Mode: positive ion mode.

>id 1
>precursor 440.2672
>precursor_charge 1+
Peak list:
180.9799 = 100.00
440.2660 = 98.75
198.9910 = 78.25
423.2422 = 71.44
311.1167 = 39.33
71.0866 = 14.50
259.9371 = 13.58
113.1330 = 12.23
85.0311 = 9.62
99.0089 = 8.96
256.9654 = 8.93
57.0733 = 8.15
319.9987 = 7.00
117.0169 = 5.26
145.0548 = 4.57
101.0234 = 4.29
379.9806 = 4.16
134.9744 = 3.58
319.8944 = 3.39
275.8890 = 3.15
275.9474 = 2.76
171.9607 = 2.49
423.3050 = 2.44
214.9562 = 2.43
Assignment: C20H42NO7S+; most likely C20H38O7S as [M+NH4]+. No structure assigned. Class: Fatty Acyls. Observed at 58 s.
Ranked candidates for C20H38O7S [M+NH4]+: Docusate, CCCCC(CC)COC(=O)CC(C(=O)OCC(CC)CCCC)S(=O)(=O)O, p=30% | 1,4-dioctoxy-1,4-dioxobutane-2-sulfonic acid, CCCCCCCCOC(=O)CC(C(=O)OCCCCCCCC)S(=O)(=O)O, p=6% | 1,4-di(octan-3-yloxy)-1,4-dioxobutane-2-sulfonic acid, CCCCCC(CC)OC(=O)CC(C(=O)OC(CC)CCCCC)S(=O)(=O)O, p=6% | CC(COC(=O)CC(C(=O)OCC(C)CC(C)(C)C)S(=O)(=O)O)CC(C)(C)C, p=6% | 1,4-dioxo-1,4-bis(2-propylpentoxy)butane-2-sulfonic acid, CCCC(CCC)COC(=O)CC(C(=O)OCC(CCC)CCC)S(=O)(=O)O, p=5% | other, p=47%
Annotated peaks: 101.0234 C4H5O3+ | 113.1330 C8H17+ | 180.9799 C4H5O6S+ | 198.9910 C4H7O7S+ | 311.1167 C12H23O7S+ | 423.2422 C20H39O7S+ (NH3 lost) | 440.2660 precursor

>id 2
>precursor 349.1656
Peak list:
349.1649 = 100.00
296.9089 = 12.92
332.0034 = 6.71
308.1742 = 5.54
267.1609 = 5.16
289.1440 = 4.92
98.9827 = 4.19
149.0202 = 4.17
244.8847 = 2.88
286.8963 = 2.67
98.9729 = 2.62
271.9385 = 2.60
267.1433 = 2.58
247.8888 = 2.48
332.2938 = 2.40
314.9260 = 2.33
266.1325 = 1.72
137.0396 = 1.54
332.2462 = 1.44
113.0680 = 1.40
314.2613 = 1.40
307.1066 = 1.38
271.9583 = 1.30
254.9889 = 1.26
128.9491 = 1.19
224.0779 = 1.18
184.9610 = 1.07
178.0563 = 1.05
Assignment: No annotation. Observed at 90 s.

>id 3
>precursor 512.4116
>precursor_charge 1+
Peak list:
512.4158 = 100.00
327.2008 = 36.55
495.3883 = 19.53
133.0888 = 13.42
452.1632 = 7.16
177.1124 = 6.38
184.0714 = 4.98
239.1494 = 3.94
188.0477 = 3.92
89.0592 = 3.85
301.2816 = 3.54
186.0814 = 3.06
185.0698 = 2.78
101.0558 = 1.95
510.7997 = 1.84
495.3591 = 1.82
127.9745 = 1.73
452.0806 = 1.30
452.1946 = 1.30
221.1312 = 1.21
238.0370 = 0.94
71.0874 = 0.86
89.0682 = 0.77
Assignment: The ion is C26H58NO8+. Class: Organooxygen compounds. Observed at 99 s.
Annotated peaks: 89.0592 C4H9O2+ | 177.1124 C8H17O4+ | 239.1494 C10H23O6+ | 327.2008 C14H31O8+ | 495.3883 C26H55O8+ (NH3 lost) | 512.4158 precursor

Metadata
Sample origin: Homo sapiens
Material: plasma
Title: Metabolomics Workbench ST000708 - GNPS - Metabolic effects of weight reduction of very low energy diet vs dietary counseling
